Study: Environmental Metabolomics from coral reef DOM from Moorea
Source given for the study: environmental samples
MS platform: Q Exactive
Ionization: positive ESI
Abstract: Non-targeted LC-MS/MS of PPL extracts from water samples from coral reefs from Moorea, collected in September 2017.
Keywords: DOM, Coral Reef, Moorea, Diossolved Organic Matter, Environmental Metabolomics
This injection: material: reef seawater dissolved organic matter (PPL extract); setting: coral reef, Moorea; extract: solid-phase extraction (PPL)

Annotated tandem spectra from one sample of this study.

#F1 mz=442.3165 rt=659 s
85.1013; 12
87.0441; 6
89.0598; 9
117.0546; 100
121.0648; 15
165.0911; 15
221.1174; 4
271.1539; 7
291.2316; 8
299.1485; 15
Composition C24H44NO6+; not identified further. Likely class: Phenol ethers.
Annotated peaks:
  299.1485 C15H23O6+
  291.2316 C19H31O2+
  271.1539 C14H23O5+
  221.1174 C13H17O3+
  165.0911 C10H13O2+
  121.0648 C8H9O+
  117.0546 C5H9O3+
  87.0441 C4H7O2+
  85.1013 C6H13+

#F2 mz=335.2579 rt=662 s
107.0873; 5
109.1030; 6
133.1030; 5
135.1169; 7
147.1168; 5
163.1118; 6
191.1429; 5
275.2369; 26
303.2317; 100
Composition C21H35O3+; not identified further.
Annotated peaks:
  303.2317 C20H31O2+ (CH4O lost)
  275.2369 C19H31O+ (C2H4O2 lost)
  191.1429 C13H19O+
  163.1118 C11H15O+
  147.1168 C11H15+
  135.1169 C10H15+

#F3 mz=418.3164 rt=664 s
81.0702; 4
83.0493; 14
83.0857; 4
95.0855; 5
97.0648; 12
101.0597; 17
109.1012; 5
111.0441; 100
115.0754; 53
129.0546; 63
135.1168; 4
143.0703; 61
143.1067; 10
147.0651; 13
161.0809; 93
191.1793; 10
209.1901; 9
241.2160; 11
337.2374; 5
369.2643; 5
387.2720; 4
Likely formula C22H40O6 ([M+NH4]+, ion C22H44NO6+). Likely class: Fatty Acyls.
Annotated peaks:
  369.2643 C21H37O5+ (CH7NO lost)
  337.2374 C20H33O4+ (C2H11NO2 lost)
  241.2160 C15H29O2+
  209.1901 C14H25O+
  191.1793 C14H23+
  161.0809 C7H13O4+
  147.0651 C6H11O4+
  143.1067 C8H15O2+
  143.0703 C7H11O3+
  135.1168 C10H15+
  129.0546 C6H9O3+
  115.0754 C6H11O2+
  111.0441 C6H7O2+
  109.1012 C8H13+
  101.0597 C5H9O2+
  97.0648 C6H9O+
  95.0855 C7H11+
  83.0857 C6H11+
  83.0493 C5H7O+
  81.0702 C6H9+

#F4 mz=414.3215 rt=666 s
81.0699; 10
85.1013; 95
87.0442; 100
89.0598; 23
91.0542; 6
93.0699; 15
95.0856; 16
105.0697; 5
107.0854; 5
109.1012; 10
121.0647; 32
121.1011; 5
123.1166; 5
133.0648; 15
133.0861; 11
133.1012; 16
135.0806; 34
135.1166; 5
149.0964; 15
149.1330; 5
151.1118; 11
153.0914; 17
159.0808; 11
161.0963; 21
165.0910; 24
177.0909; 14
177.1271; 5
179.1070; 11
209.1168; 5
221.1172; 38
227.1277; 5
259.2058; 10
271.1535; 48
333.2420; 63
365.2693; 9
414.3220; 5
Likely formula C23H40O5 ([M+NH4]+, ion C23H44NO5+).
Annotated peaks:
  414.3220 precursor
  365.2693 C22H37O4+ (CH7NO lost)
  333.2420 C21H33O3+ (C2H11NO2 lost)
  271.1535 C14H23O5+
  227.1277 C12H19O4+
  221.1172 C13H17O3+
  209.1168 C12H17O3+
  179.1070 C11H15O2+
  177.1271 C12H17O+
  177.0909 C11H13O2+
  165.0910 C10H13O2+
  161.0963 C11H13O+
  159.0808 C11H11O+
  153.0914 C9H13O2+
  151.1118 C10H15O+
  149.1330 C11H17+
  149.0964 C10H13O+
  135.1166 C10H15+
  135.0806 C9H11O+
  133.1012 C10H13+
  133.0648 C9H9O+
  123.1166 C9H15+
  121.1011 C9H13+
  121.0647 C8H9O+
  109.1012 C8H13+
  107.0854 C8H11+
  105.0697 C8H9+
  95.0856 C7H11+
  93.0699 C7H9+
  91.0542 C7H7+
  87.0442 C4H7O2+
  85.1013 C6H13+
  81.0699 C6H9+

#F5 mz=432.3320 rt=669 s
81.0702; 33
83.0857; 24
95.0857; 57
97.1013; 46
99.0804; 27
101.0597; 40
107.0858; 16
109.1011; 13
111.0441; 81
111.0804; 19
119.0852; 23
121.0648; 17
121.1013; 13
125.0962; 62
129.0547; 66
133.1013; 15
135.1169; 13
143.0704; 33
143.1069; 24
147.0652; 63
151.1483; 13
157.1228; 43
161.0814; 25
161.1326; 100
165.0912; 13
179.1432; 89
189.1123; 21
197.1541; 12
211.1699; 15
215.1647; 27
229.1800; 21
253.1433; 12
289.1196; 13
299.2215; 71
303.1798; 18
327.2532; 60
Likely formula C23H42O6 ([M+NH4]+, ion C23H46NO6+).
Annotated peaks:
  327.2532 C19H35O4+
  303.1798 C15H27O6+
  299.2215 C17H31O4+
  229.1800 C13H25O3+
  215.1647 C12H23O3+
  211.1699 C13H23O2+
  197.1541 C12H21O2+
  189.1123 C9H17O4+
  179.1432 C12H19O+
  165.0912 C10H13O2+
  161.1326 C12H17+
  161.0814 C7H13O4+
  157.1228 C9H17O2+
  151.1483 C11H19+
  147.0652 C6H11O4+
  143.1069 C8H15O2+
  143.0704 C7H11O3+
  135.1169 C10H15+
  133.1013 C10H13+
  129.0547 C6H9O3+
  125.0962 C8H13O+
  121.1013 C9H13+
  121.0648 C8H9O+
  119.0852 C9H11+
  111.0804 C7H11O+
  111.0441 C6H7O2+
  109.1011 C8H13+
  107.0858 C8H11+
  101.0597 C5H9O2+
  99.0804 C6H11O+
  97.1013 C7H13+
  95.0857 C7H11+
  83.0857 C6H11+
  81.0702 C6H9+

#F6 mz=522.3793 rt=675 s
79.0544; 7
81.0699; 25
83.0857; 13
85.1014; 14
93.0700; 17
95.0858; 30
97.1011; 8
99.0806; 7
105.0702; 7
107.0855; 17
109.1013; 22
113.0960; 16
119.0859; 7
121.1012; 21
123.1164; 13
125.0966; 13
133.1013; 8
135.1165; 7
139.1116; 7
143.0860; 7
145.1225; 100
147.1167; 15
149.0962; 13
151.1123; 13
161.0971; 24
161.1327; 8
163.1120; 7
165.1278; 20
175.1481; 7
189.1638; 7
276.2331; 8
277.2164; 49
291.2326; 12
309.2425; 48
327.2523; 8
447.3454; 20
Best ion formula, uncertain: C30H52NO6+.
Annotated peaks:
  447.3454 C28H47O4+ (C2H5NO2 lost)
  327.2523 C19H35O4+
  309.2425 C19H33O3+
  291.2326 C19H31O2+
  277.2164 C18H29O2+
  276.2331 C18H30NO+
  189.1638 C14H21+
  175.1481 C13H19+
  165.1278 C11H17O+
  163.1120 C11H15O+
  161.1327 C12H17+
  161.0971 C11H13O+
  151.1123 C10H15O+
  149.0962 C10H13O+
  147.1167 C11H15+
  145.1225 C8H17O2+
  143.0860 C11H11+
  139.1116 C9H15O+
  135.1165 C10H15+
  133.1013 C10H13+
  125.0966 C8H13O+
  123.1164 C9H15+
  121.1012 C9H13+
  119.0859 C9H11+
  113.0960 C7H13O+
  109.1013 C8H13+
  107.0855 C8H11+
  105.0702 C8H9+
  99.0806 C6H11O+
  97.1011 C7H13+
  95.0858 C7H11+
  93.0700 C7H9+
  85.1014 C6H13+
  83.0857 C6H11+
  81.0699 C6H9+
  79.0544 C6H7+

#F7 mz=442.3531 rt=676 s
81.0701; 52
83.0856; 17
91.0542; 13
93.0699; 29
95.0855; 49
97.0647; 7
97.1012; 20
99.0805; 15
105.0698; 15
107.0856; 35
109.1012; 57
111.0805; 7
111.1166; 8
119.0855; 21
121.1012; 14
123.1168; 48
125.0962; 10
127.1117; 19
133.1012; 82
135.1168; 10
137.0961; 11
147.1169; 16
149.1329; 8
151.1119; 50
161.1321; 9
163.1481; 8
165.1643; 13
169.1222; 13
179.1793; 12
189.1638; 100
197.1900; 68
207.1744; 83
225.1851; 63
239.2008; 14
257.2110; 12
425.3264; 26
Composition C25H48NO5+; not identified further. Likely class: Fatty Acyls.
Annotated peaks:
  425.3264 C25H45O5+ (NH3 lost)
  257.2110 C15H29O3+
  239.2008 C15H27O2+
  225.1851 C14H25O2+
  207.1744 C14H23O+
  197.1900 C13H25O+
  189.1638 C14H21+
  179.1793 C13H23+
  169.1222 C10H17O2+
  165.1643 C12H21+
  163.1481 C12H19+
  161.1321 C12H17+
  151.1119 C10H15O+
  149.1329 C11H17+
  147.1169 C11H15+
  137.0961 C9H13O+
  135.1168 C10H15+
  133.1012 C10H13+
  127.1117 C8H15O+
  125.0962 C8H13O+
  123.1168 C9H15+
  121.1012 C9H13+
  119.0855 C9H11+
  111.1166 C8H15+
  111.0805 C7H11O+
  109.1012 C8H13+
  107.0856 C8H11+
  105.0698 C8H9+
  99.0805 C6H11O+
  97.1012 C7H13+
  97.0647 C6H9O+
  95.0855 C7H11+
  93.0699 C7H9+
  91.0542 C7H7+
  83.0856 C6H11+
  81.0701 C6H9+

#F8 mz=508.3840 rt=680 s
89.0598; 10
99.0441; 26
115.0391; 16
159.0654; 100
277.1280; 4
Likely formula C26H50O8 ([M+NH4]+, ion C26H54NO8+). Likely class: Carboxylic acids and derivatives.
Annotated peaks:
  277.1280 C12H21O7+
  159.0654 C7H11O4+
  115.0391 C5H7O3+
  99.0441 C5H7O2+
  89.0598 C4H9O2+
Chance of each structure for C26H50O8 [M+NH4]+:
  0.19 CCCCCCCCCCCCCOCCOCCOCCOCCOC(=O)CCC(=O)OC (in silico)
  0.81 other
